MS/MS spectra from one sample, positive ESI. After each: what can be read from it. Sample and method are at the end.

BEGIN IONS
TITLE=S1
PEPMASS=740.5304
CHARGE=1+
183.1016 100 C10H15O3+
143.0703 92 C7H11O3+
355.2482 62 C20H35O5+
723.5051 52 C41H71O10+ (NH3 lost)
95.0855 40 C7H11+
369.2635 40 C21H37O5+
337.2371 39 C20H33O4+
121.1012 39 C9H13+
125.0597 32 C7H9O2+
351.2530 30 C21H35O4+
109.1013 28 C8H13+
107.0856 24 C8H11+
81.0701 22 C6H9+
241.1433 22 C13H21O4+
139.1117 21 C9H15O+
319.2267 20 C20H31O3+
97.0648 20 C6H9O+
125.0961 20 C8H13O+
177.1640 18 C13H21+
137.0961 17 C9H13O+
705.4920 17 C41H69O9+ (H2O + NH3 lost)
195.1743 16 C13H23O+
END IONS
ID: Likely formula C41H70O10 ([M+NH4]+, ion C41H74NO10+). Retention 462 s.

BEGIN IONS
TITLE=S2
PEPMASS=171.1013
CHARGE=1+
125.0961 100 C8H13O+ (CH2O2 lost)
111.0804 42 C7H11O+ (C2H4O2 lost)
83.0856 29 C6H11+ (C3H4O3 lost)
107.0855 27 C8H11+ (CH2O2 + H2O lost)
89.0710 21
171.1016 19 precursor
100.1121 13
153.0910 12 C9H13O2+ (H2O lost)
93.0700 9 C7H9+ (C2H6O3 lost)
109.0647 3
147.9689 3
97.0647 2
END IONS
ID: The ion is C9H15O3+. Retention 458 s.

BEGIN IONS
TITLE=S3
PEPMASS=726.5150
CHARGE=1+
143.0703 100 C7H11O3+
183.1015 98 C10H15O3+
355.2480 76 C20H35O5+
337.2370 63 C20H33O4+
709.4883 45 C40H69O10+ (NH3 lost)
107.0855 34 C8H11+
319.2265 33 C20H31O3+
125.0597 28 C7H9O2+
195.1742 27 C13H23O+
241.1432 26 C13H21O4+
125.0960 26 C8H13O+
109.1011 26 C8H13+
121.1011 25 C9H13+
177.1637 25 C13H21+
95.0855 24 C7H11+
167.1430 20 C11H19O+
301.2158 20 C20H29O2+
81.0700 19 C6H9+
281.1746 18 C16H25O4+
149.1325 18 C11H17+
171.1015 17 C9H15O3+
691.4777 15 C40H67O9+ (H2O + NH3 lost)
END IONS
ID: The ion is C40H72NO10+. Retention 451 s.

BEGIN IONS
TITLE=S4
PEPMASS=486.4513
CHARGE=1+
171.1015 100 C9H15O3+
423.3832 59 C27H51O3+ (C2H9NO lost)
405.3727 50 C27H49O2+ (C2H11NO2 lost)
125.0961 28 C8H13O+
377.3778 28 C26H49O+
331.3356 20
109.1012 17 C8H13+
85.1012 16 C6H13+
349.3466 16
121.1012 14 C9H13+
99.0804 13 C6H11O+
95.0855 13 C7H11+
111.0804 12 C7H11O+
83.0856 12 C6H11+
97.1012 10 C7H13+
153.0910 10 C9H13O2+
107.0855 9 C8H11+
123.1168 9 C9H15+
111.1168 8 C8H15+
167.1067 7 C10H15O2+
81.0700 7 C6H9+
387.3619 6 C27H47O+ (C2H13NO3 lost)
END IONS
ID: Likely formula C29H56O4 ([M+NH4]+, ion C29H60NO4+). Likely class: Fatty Acyls. Retention 458 s.

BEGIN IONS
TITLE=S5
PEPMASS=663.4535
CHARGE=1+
495.2657 100 C30H40O4P+
439.2032 60 C26H32O4P+
551.3279 54 C34H48O4P+
383.1407 44 C22H24O4P+
607.3909 29 C38H56O4P+ (C4H8 lost)
327.0777 28
663.4529 6 precursor
END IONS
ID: [M+H]+, C42H63O4P, CC(C)(C)c1ccc(OP(=O)(Oc2ccc(C(C)(C)C)cc2C(C)(C)C)Oc2ccc(C(C)(C)C)cc2C(C)(C)C)c(C(C)(C)C)c1, Tris(2,4-di-tert-butylphenyl)phosphate [level 2]. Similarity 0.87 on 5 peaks. Retention 517 s.

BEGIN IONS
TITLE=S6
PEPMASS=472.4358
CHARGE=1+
171.1015 100 C9H15O3+
423.3830 46 C27H51O3+ (CH7NO lost)
405.3725 46 C27H49O2+ (CH9NO2 lost)
125.0960 33 C8H13O+
377.3776 29 C26H49O+ (C2H9NO3 lost)
331.3356 22
109.1012 19 C8H13+
85.1013 19 C6H13+
121.1011 16 C9H13+
95.0855 15 C7H11+
349.3466 15
111.0805 15 C7H11O+
83.0856 14 C6H11+
99.0804 14 C6H11O+
153.0910 11 C9H13O2+
97.1011 11 C7H13+
107.0855 11 C8H11+
123.1166 9 C9H15+
111.1168 9 C8H15+
81.0699 8 C6H9+
167.1068 8 C10H15O2+
387.3619 7 C27H47O+ (CH11NO3 lost)
END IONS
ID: Likely formula C28H54O4 ([M+NH4]+, ion C28H58NO4+). Retention 457 s.

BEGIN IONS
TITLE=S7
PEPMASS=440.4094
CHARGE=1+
170.1175 100 C9H16NO2+
111.0804 64 C7H11O+
331.3354 46 C24H43+
405.3729 42 C27H49O2+ (H2O + NH3 lost)
422.3997 34 C27H52NO2+ (H2O lost)
153.0910 29 C9H13O2+
125.0961 29 C8H13O+
109.1012 28 C8H13+
95.0854 26 C7H11+
121.1012 25 C9H13+
349.3472 24 C24H45O+ (C3H9NO2 lost)
377.3778 24 C26H49O+ (CH5NO2 lost)
128.1070 22 C7H14NO+
123.1167 18 C9H15+
99.0804 17 C6H11O+
85.1012 17 C6H13+
97.1012 17 C7H13+
404.3882 16 C27H50NO+ (2 H2O lost)
81.0700 16 C6H9+
83.0857 15 C6H11+
138.1278 14 C9H16N+
111.1167 14 C8H15+
END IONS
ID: Likely formula C27H53NO3 ([M+H]+, ion C27H54NO3+). Retention 446 s.

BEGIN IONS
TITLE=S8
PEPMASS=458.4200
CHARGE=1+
171.1015 100 C9H15O3+
409.3678 77 C26H49O3+ (CH7NO lost)
391.3571 60 C26H47O2+ (CH9NO2 lost)
363.3623 34 C25H47O+ (C2H9NO3 lost)
125.0960 33 C8H13O+
157.0859 30 C8H13O3+
317.3204 23
85.1012 22 C6H13+
109.1012 20 C8H13+
121.1012 20 C9H13+
111.0804 17 C7H11O+
95.0855 17 C7H11+
153.0911 17 C9H13O2+
335.3306 16
83.0856 15 C6H11+
99.0804 15 C6H11O+
107.0855 15 C8H11+
97.1012 13 C7H13+
81.0700 10 C6H9+
123.1169 10 C9H15+
167.1065 10 C10H15O2+
111.1167 10 C8H15+
END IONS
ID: Likely formula C27H52O4 ([M+NH4]+, ion C27H56NO4+). Retention 449 s.

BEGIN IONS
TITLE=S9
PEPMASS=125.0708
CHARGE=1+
125.0710 100 precursor
84.0444 31 C4H6NO+ (C2H3N lost)
83.0604 5 C4H7N2+ (C2H2O lost)
84.0638 5
107.0603 3 C6H7N2+ (H2O lost)
108.0636 2
84.0808 2
108.0558 2
97.0760 2 C5H9N2+ (CO lost)
82.0526 1
END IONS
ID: The ion is C6H9N2O+. Retention 583 s.

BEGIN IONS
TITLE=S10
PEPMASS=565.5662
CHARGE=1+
282.2788 100 C18H36NO+
310.3098 97 C20H40NO+
281.2948 37 C18H37N2+
309.3259 35 C20H41N2+
299.3053 29 C18H39N2O+
327.3368 27 C20H43N2O+
565.5664 18 precursor
END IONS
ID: The ion is C36H73N2O2+. Retention 479 s.

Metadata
Organism or sample type: Homo sapiens
Acquired on: Q Exactive
Preparation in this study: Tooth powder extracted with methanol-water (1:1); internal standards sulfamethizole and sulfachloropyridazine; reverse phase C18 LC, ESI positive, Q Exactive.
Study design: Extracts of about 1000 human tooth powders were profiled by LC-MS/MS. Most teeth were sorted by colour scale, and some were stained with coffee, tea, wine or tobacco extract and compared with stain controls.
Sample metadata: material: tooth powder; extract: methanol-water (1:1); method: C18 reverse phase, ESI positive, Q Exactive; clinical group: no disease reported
Study: phase2 1000 teeth
